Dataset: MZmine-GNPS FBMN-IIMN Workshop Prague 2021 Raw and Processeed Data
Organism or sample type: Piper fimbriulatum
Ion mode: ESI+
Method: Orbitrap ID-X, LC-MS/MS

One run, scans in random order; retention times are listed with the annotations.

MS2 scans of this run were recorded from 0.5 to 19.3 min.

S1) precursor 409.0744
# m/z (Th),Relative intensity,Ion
91.0766,3,
98.9749,2,
117.0334,4,
145.0284,44,C9H5O2+
177.0547,100,C10H9O3+
199.0366,25,C10H8NaO3+
233.0274,30,
O-Feruloylgalactaric acid, COc1cc(C=CC(=O)OC(C(=O)O)C(O)C(O)C(O)C(=O)O)ccc1O or a close isomer (C16H18O11, [M+Na]+). RT = 2.7 min.
Candidates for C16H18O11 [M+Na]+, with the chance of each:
  O-Feruloylgalactaric acid, COc1cc(C=CC(=O)OC(C(=O)O)C(O)C(O)C(O)C(=O)O)ccc1O (42%)
  not listed (58%)

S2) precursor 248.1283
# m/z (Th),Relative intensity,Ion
55.0177,19,C3H3O+ (loss of C11H15NO2)
69.0696,16,C5H9+ (loss of C9H9NO3)
79.0538,25,C6H7+ (loss of C8H11NO3)
97.0645,100,C6H9O+ (loss of C8H9NO2)
107.0488,23,C7H7O+ (loss of C7H11NO2)
122.0596,21,C7H8NO+ (loss of C7H10O2)
134.0597,34,C8H8NO+ (loss of C6H10O2)
145.0282,22,C9H5O2+ (loss of C5H13NO)
148.0753,45,C9H10NO+ (loss of C5H8O2)
150.0548,21,C8H8NO2+ (loss of C6H10O)
162.0547,96,C9H8NO2+ (loss of C5H10O)
177.0546,27,C10H9O3+ (loss of C4H9N)
201.0781,24,C12H11NO2+•
204.1020,41,C12H14NO2+ (loss of C2H4O)
Ion formula C14H18NO3+; adduct and structure open. RT = 3.1 min

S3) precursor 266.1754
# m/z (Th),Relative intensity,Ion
91.0538,4,C7H7+ (loss of C8H17NO3)
119.0852,7,C9H11+ (loss of C6H13NO3)
147.0800,5,C10H11O+ (loss of C5H13NO2)
151.1116,3,
159.0803,3,
161.0594,6,
163.0751,24,C10H11O2+ (loss of C5H13NO)
164.0829,27,C10H12O2+•
174.0675,5,
177.0908,8,C11H13O2+ (loss of C4H11NO)
179.1065,100,C11H15O2+ (loss of C4H9NO)
189.0908,9,C12H13O2+ (loss of C3H11NO)
192.0776,12,C11H12O3+•
207.1014,9,C12H15O3+ (loss of C3H9N)
Ion formula C15H24NO3+; adduct and structure open. RT = 2.8 min

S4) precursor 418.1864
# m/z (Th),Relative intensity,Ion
70.0649,3,
75.0436,10,C3H7O2+
107.0487,66,C7H7O+
123.0435,16,C7H7O2+
143.0487,5,C10H7O+
145.0647,7,C10H9O+
161.0593,34,C10H9O2+
212.7794,3,
237.0893,3,
255.1011,84,C16H15O3+ (loss of C6H13NO4)
272.0945,6,
272.1281,100,C16H18NO3+ (loss of C6H10O4)
Ion formula C22H28NO7+; adduct and structure open. RT = 2.7 min

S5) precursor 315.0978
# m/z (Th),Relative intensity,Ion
152.0704,3,
196.0757,4,
197.0601,6,
214.0859,4,
224.0708,11,C14H10NO2+ (loss of C2H5NO3)
225.0541,3,
240.0662,3,
242.0811,19,C14H12NO3+ (loss of C2H3NO2)
252.0654,50,C15H10NO3+ (loss of CH5NO2)
268.0598,6,C15H10NO4+ (loss of CH5NO)
269.0920,10,C15H13N2O3+ (loss of CH2O2)
270.0759,100,C15H12NO4+ (loss of CH3NO)
297.0889,3,
298.0705,11,C16H12NO5+ (loss of NH3)
Ion C16H15N2O5+, likely [M+H]+ of C16H14N2O5; structure open. RT = 3.1 min.
Candidates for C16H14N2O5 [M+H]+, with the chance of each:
  Nc1cc(O)c(O)cc1-c1cocc1-c1cc(O)c(O)cc1N (15%)
  Nc1ccc(NCCO)c2c1C(=O)c1c(O)ccc(O)c1C2=O (7%)
  NCC(=O)c1cc2c(cc1O)oc1cc(O)c(C(=O)CN)cc12 (6%)
  not listed (72%)

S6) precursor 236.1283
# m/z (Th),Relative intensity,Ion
106.0648,3,
116.0490,4,
134.0598,15,C8H8NO+ (loss of C5H10O2)
135.0438,7,C8H7O2+ (loss of C5H11NO)
162.0548,100,C9H8NO2+ (loss of C4H10O)
163.0582,5,
175.0633,4,
180.0660,3,
190.0862,16,C11H12NO2+ (loss of C2H6O)
208.0605,7,
Ion formula C13H18NO3+; adduct and structure open. RT = 2.9 min

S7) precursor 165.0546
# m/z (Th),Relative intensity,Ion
65.0383,7,C5H5+ (loss of C4H4O3)
91.0539,100,C7H7+ (loss of C2H2O3)
95.0488,6,C6H7O+ (loss of C3H2O2)
119.0488,89,C8H7O+ (loss of CH2O2)
147.0438,24,C9H7O2+ (loss of H2O)
Ion formula C9H9O3+; adduct and structure open. RT = 3.1 min

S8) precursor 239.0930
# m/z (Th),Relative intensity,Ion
55.9342,17,
58.9627,4,
81.0443,100,C4H5N2+ (loss of C9H6N2O)
84.9591,5,
89.0595,9,
99.0549,6,
100.9718,4,
159.0548,32,C9H7N2O+ (loss of C4H4N2)
171.0551,52,C10H7N2O+ (loss of C3H4N2)
171.9227,5,
236.1095,6,
239.0928,13,C13H11N4O+ (precursor)
Ion formula C13H11N4O+; adduct and structure open. RT = 3.4 min

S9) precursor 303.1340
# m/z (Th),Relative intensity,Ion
80.0492,39,C5H6N+
94.0649,13,C6H8N+
119.0489,4,C8H7O+ (loss of C8H12N2O3)
122.0597,9,C7H8NO+ (loss of C9H11NO3)
132.0441,8,C8H6NO+ (loss of C8H13NO3)
133.0519,7,
135.0438,13,C8H7O2+ (loss of C8H12N2O2)
137.0594,54,C8H9O2+ (loss of C8H10N2O2)
140.0703,5,C7H10NO2+ (loss of C9H9NO2)
150.0547,12,C8H8NO2+ (loss of C8H11NO2)
151.0624,5,
201.0905,25,C13H13O2+ (loss of C3H6N2O2)
229.0857,20,C14H13O3+ (loss of C2H6N2O)
286.1070,100,C16H16NO4+ (loss of NH3)
Ion formula C16H19N2O4+; adduct and structure open. RT = 3.1 min

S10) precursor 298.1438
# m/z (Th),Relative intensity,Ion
58.0648,29,C3H8N+
107.0486,34,C7H7O+ (loss of C11H13NO2)
108.0520,27,
109.0543,10,
122.0677,5,
146.0359,5,
147.0390,6,
177.0755,6,
178.0796,9,
179.0845,6,C14H11+ (loss of C4H9NO3)
191.0934,40,C11H13NO2+•
192.0973,83,
193.1002,100,C15H13+ (loss of C3H7NO3)
194.1070,30,
Ion formula C18H20NO3+; adduct and structure open. RT = 3.4 min

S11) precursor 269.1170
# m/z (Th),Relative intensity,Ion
82.0674,5,
107.0487,100,C7H7O+ (loss of C10H10O2)
137.0591,11,C8H9O2+ (loss of C9H8O)
143.0488,11,C10H7O+ (loss of C7H10O2)
143.9749,5,
145.0647,10,C10H9O+ (loss of C7H8O2)
175.0758,8,C11H11O2+ (loss of C6H6O)
187.1249,4,
237.0938,5,
Ion formula C17H17O3+; adduct and structure open. RT = 3.2 min

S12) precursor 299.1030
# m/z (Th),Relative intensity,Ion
58.0649,11,C3H8N+
132.0436,13,C8H6NO+ (loss of C8H9NO3)
176.0336,28,C9H6NO3+ (loss of C7H9NO)
191.0938,44,
192.0971,78,
208.0741,14,C14H10NO+ (loss of C2H5NO3)
212.0698,11,C13H10NO2+ (loss of C3H5NO2)
224.0703,100,C14H10NO2+ (loss of C2H5NO2)
235.0860,40,C15H11N2O+ (loss of CH2O2 + H2O)
236.0710,18,
252.0657,39,C15H10NO3+ (loss of CH5NO)
253.0974,34,C15H13N2O2+ (loss of CH2O2)
263.0815,19,C16H11N2O2+ (loss of 2 H2O)
281.0920,68,C16H13N2O3+ (loss of H2O)
Ion C16H15N2O4+, likely [M+H]+ of C16H14N2O4; structure open. RT = 3.1 min

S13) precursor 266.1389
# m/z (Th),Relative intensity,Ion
131.0852,30,C10H11+ (loss of C4H9NO4)
145.0645,27,C10H9O+ (loss of C4H11NO3)
157.1008,28,C12H13+ (loss of C2H7NO4)
159.0800,47,C11H11O+ (loss of C3H9NO3)
161.0594,67,C10H9O2+ (loss of C4H11NO2)
163.0752,34,C10H11O2+ (loss of C4H9NO2)
164.0699,24,C9H10NO2+ (loss of C5H10O2)
175.0753,33,C11H11O2+ (loss of C3H9NO2)
177.0909,100,C11H13O2+ (loss of C3H7NO2)
179.1064,92,C11H15O2+ (loss of C3H5NO2)
185.0957,37,C13H13O+ (loss of CH7NO3)
187.0753,41,C12H11O2+ (loss of C2H9NO2)
189.0907,31,C12H13O2+ (loss of C2H7NO2)
206.1174,28,C12H16NO2+ (loss of C2H4O2)
Ion formula C14H20NO4+; adduct and structure open. RT = 2.7 min

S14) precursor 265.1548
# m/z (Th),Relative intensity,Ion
72.0804,11,C4H10N+ from *CCCCN
89.0382,4,C7H5+ (loss of C7H16N2O3)
117.0332,19,C8H5O+ (loss of C6H16N2O2)
145.0281,83,C9H5O2+ (loss of C5H16N2O)
149.0595,5,C9H9O2+ from *C=Cc1ccc(O)c(OC)c1
177.0545,100,C10H9O3+ feruloyl acylium
Level 2: Feruloylputrescine | C14H20N2O3 | [M+H]+ | C(N)CCCNC(=O)C=Cc1ccc(O)c(OC)c1. RT = 3.1 min

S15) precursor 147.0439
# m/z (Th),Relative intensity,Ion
65.0387,17,C5H5+ (loss of C4H2O2)
91.0544,100,C7H7+ (loss of C2O2)
119.0496,25,C8H7O+ (loss of CO)
Ion formula C9H7O2+; adduct and structure open. RT = 3.1 min

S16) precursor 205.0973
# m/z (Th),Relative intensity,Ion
55.9342,9,
74.0233,3,C2H4NO2+ (loss of C9H9N)
115.0538,4,C9H7+ (loss of C2H6N2O2)
117.0696,7,C9H9+ (loss of C2H4N2O2)
118.0648,83,C8H8N+ from *c1c[nH]c2ccccc12
130.0648,4,C9H8N+ indolylmethyl (quinolinium)
132.0804,17,C9H10N+ from *Cc1c[nH]c2ccccc12
142.0649,7,C10H8N+ (loss of CH5NO2)
143.0726,9,
144.0805,30,C10H10N+ (loss of CH3NO2)
146.0597,100,C9H8NO+ (loss of C2H5NO)
159.0913,7,C10H11N2+ tryptophan immonium
170.0598,8,C11H8NO+ (loss of H2O + NH3)
188.0703,4,C11H10NO2+ (loss of NH3)
Putatively Tryptophan (C11H12N2O2, [M+H]+): NC(Cc1c[nH]c2ccccc12)C(=O)O. RT = 2.9 min

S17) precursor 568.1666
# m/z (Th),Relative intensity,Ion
123.0435,15,C7H7O2+
147.0434,12,C9H7O2+
167.0697,20,C9H11O3+
175.0387,15,C10H7O3+
207.0648,73,C11H11O4+
235.0753,12,C16H11O2+
263.0700,19,C17H11O3+
281.0806,25,C17H13O4+
295.0955,10,C18H15O4+
309.0758,22,C18H13O5+
313.1067,42,C18H17O5+
323.0910,56,C19H15O5+
340.1173,25,C19H18NO5+
341.1014,100,C19H17O6+
The ion is best explained as C25H30NO14+. RT = 2.8 min

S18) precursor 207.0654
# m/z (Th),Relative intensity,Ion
65.0387,7,C5H5+ (loss of C6H6O4)
89.0388,4,
90.0465,3,
91.0544,100,C7H7+ (loss of C4H4O4)
105.0698,3,
107.0860,2,
115.9645,7,
119.0496,47,C8H7O+ (loss of C3H4O3)
132.0208,5,
135.0440,4,
139.9826,3,
146.0367,3,
147.0445,23,C9H7O2+ (loss of C2H4O2)
149.0236,6,C8H5O3+ (loss of C3H6O)
Sinapic acid, COc1cc(C=CC(=O)O)cc(OC)c1O or a close isomer (C11H12O5, [M+H-H2O]+). RT = 2.8 min.
Candidates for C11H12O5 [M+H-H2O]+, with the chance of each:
  Sinapic acid, COc1cc(C=CC(=O)O)cc(OC)c1O (46%)
  not listed (54%)

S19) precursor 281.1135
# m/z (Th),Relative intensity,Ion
70.0284,3,C3H4NO+
88.0388,25,C3H6NO2+ (loss of C10H11NO3)
91.0538,13,C7H7+ benzyl/tropylium
103.0538,7,C8H7+ (loss of C5H10N2O5)
107.0486,4,C7H7O+ (loss of C6H10N2O4)
120.0803,100,C8H10N+ phenylalanine immonium
130.0645,8,C9H8N+ (loss of C4H9NO5)
131.0487,5,C9H7O+ (loss of C4H10N2O4)
157.0642,3,C11H9O+ (loss of C2H8N2O4)
166.0858,7,C9H12NO2+ (loss of C4H5NO3)
172.0752,6,C11H10NO+ (loss of C2H7NO4)
175.0863,9,C10H11N2O+ (loss of C3H6O4)
182.0596,5,C12H8NO+ (loss of CH9NO4)
200.0699,8,C12H10NO2+ (loss of CH7NO3)
Putatively Asp-Phe (C13H16N2O5, [M+H]+): NC(CC(=O)O)C(O)=NC(Cc1ccccc1)C(=O)O. RT = 3.1 min

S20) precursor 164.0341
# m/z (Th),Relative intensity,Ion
55.9341,7,
56.9645,7,
67.0175,21,C4H3O+ (loss of C4H3NO2)
68.0127,100,C3H2NO+ (loss of C5H4O2)
72.9367,6,
80.0492,5,C5H6N+ (loss of C3O3)
89.0383,5,C7H5+ (loss of CHNO3)
90.0415,15,
108.0440,40,C6H6NO+ (loss of C2O2)
116.9658,6,
117.9656,7,
118.0363,5,
136.0388,42,C7H6NO2+ (loss of CO)
164.0340,7,C8H6NO3+ (precursor)
Ion formula C8H6NO3+; adduct and structure open. RT = 3.2 min

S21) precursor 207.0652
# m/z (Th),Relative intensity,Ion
65.0383,6,C5H5+ (loss of C6H6O4)
79.0540,3,
89.0382,4,C7H5+ (loss of C4H6O4)
91.0539,100,C7H7+ (loss of C4H4O4)
107.0487,3,
115.9639,5,
118.0408,5,
119.0488,43,C8H7O+ (loss of C3H4O3)
132.0201,5,
135.0436,3,
147.0437,22,C9H7O2+ (loss of C2H4O2)
149.0232,4,C8H5O3+ (loss of C3H6O)
164.0462,3,
175.0385,3,
Ion formula C11H11O4+; adduct and structure open. RT = 3.4 min

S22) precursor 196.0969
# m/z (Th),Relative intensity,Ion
51.9398,10,
94.0648,29,C6H8N+ (loss of C4H6O3)
95.0726,9,
98.0598,8,C5H8NO+ (loss of C5H6O2)
106.0648,7,C7H8N+ (loss of C3H6O3)
116.9660,12,
122.0598,100,C7H8NO+ (loss of C3H6O2)
123.0676,9,
124.0755,47,C7H10NO+ (loss of C3H4O2)
125.0594,7,C7H9O2+ (loss of C3H5NO)
130.9817,23,
150.0549,31,C8H8NO2+ (loss of C2H6O)
151.0626,12,C8H9NO2+•
152.0705,7,C8H10NO2+ (loss of C2H4O)
Ion formula C10H14NO3+; adduct and structure open. RT = 2.7 min.
Candidates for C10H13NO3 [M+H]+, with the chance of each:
  1-ethoxy-6-methyl-1,3-dihydrofuro[3,4-c]pyridin-7-ol, CCOC1OCc2cnc(C)c(O)c21 (10%)
  not listed (90%)

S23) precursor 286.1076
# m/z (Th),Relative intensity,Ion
80.0496,100,C5H6N+
91.0544,16,C7H7+ (loss of C9H9NO4)
94.0654,27,C6H8N+ (loss of C10H8O4)
119.0493,9,C8H7O+ (loss of C8H9NO3)
122.0605,13,C7H8NO+ (loss of C9H8O3)
132.0449,9,C8H6NO+ (loss of C8H10O3)
133.0527,13,C8H7NO+•
135.0444,9,C8H7O2+ (loss of C8H9NO2)
136.0524,7,
137.0604,78,
150.0558,11,
201.0919,31,
229.0875,17,
286.1096,20,C16H16NO4+ (precursor)
Ion formula C16H16NO4+; adduct and structure open. Another ion of the same compound would help confirm this. RT = 3.1 min

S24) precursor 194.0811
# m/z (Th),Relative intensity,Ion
67.0539,9,C5H7+ (loss of C5H5NO3)
80.0492,10,C5H6N+ (loss of C5H6O3)
82.0648,6,C5H8N+ (loss of C5H4O3)
93.0570,10,
94.0648,52,C6H8N+ (loss of C4H4O3)
110.0597,40,C6H8NO+ (loss of C4H4O2)
120.0441,5,C7H6NO+ (loss of C3H6O2)
121.0282,5,C7H5O2+ (loss of C3H7NO)
121.0520,10,C7H7NO+•
122.0597,100,C7H8NO+ (loss of C3H4O2)
138.0547,35,C7H8NO2+ (loss of C3H4O)
149.0470,6,
150.0547,62,C8H8NO2+ (loss of C2H4O)
166.0497,7,C8H8NO3+ (loss of C2H4)
Ion formula C10H12NO3+; adduct and structure open. RT = 3.0 min

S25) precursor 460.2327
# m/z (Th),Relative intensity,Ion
75.0438,3,
107.0486,12,C7H7O+
121.0644,3,
137.0595,2,
145.0633,3,
147.0434,10,C9H7O2+
175.0748,4,
237.0900,4,C16H13O2+
269.1172,27,C17H17O3+ (loss of C8H17NO4)
271.1327,6,C17H19O3+ (loss of C8H15NO4)
298.1070,4,
314.1749,100,C19H24NO3+ (loss of C6H10O4)
460.2307,4,C25H34NO7+ (precursor)
Ion formula C25H34NO7+; adduct and structure open. RT = 3.1 min.
Candidates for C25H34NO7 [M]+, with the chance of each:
  COc1cc2c(cc1OC1OC(C)C(O)C(O)C1O)C(Cc1ccc(O)cc1)[N+](C)(C)CC2 (in silico) (12%)
  COc1cc2c(cc1O)C(Cc1ccc(OC3OC(C)C(O)C(O)C3O)cc1)[N+](C)(C)CC2 (in silico) (4%)
  not listed (84%)

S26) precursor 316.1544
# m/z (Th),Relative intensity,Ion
58.0649,100,C3H8N+
87.0434,5,C4H7O2+
107.0486,33,C7H7O+
123.0439,8,C7H7O2+ (loss of C11H15NO2)
129.9050,5,
191.0936,14,C11H13NO2+•
267.3174,5,
Ion formula C18H22NO4+; adduct and structure open. RT = 2.6 min.
Candidates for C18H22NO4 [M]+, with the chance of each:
  C[N+]1(C)CC(O)c2cc(O)c(O)cc2C1Cc1ccc(O)cc1 (in silico) (13%)
  C[N+]1(C)CCc2cc(O)c(O)cc2C1C(O)c1ccc(O)cc1 (in silico) (4%)
  not listed (83%)

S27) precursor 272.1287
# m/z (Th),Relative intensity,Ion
84.9592,11,
98.9742,2,
107.0486,100,C7H7O+ hydroxybenzyl
115.0536,4,C9H7+ (loss of C7H11NO3)
121.0645,3,C8H9O+ (loss of C8H9NO2)
123.0437,7,C7H7O2+ (loss of C9H11NO)
143.0489,9,C10H7O+ (loss of C6H11NO2)
145.0643,6,C10H9O+ (loss of C6H9NO2)
161.0594,14,C10H9O2+ (loss of C6H9NO)
174.8994,6,
192.9100,5,
203.8822,4,
237.0935,2,
255.1041,2,
Neutral formula C16H17NO3 ([M+H]+); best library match Higenamine, SMILES C(c1ccc(O)cc1)C1NCCc2cc(O)c(O)cc21. RT = 2.9 min

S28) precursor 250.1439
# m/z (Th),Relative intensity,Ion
62.0461,5,
90.0067,5,
116.0491,10,C8H6N+ (loss of C6H14O3)
133.0642,8,C9H9O+ (loss of C5H11NO2)
143.0851,8,C11H11+ (loss of C3H9NO3)
144.0431,6,
149.0591,24,C9H9O2+ (loss of C5H11NO)
162.0546,100,C9H8NO2+ (loss of C5H12O)
163.0621,16,C9H9NO2+•
167.0705,8,C9H11O3+ (loss of C5H9N)
185.9280,13,
186.9877,5,
189.0908,19,C12H13O2+ (loss of C2H7NO)
194.1069,6,
Ion formula C14H20NO3+; adduct and structure open. RT = 3.3 min

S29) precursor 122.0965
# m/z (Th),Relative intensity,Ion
60.9861,6,
62.9287,9,
77.0383,6,C6H5+ (loss of C2H7N)
78.9967,38,
79.0539,51,C6H7+ (loss of C2H5N)
80.9301,3,
81.0697,3,
95.0488,22,
97.0072,27,
103.0538,18,
105.0695,100,C8H9+ (loss of NH3)
107.0726,4,
116.9657,7,
122.0961,53,C8H12N+ (precursor)
Ion formula C8H12N+; adduct and structure open. RT = 2.6 min
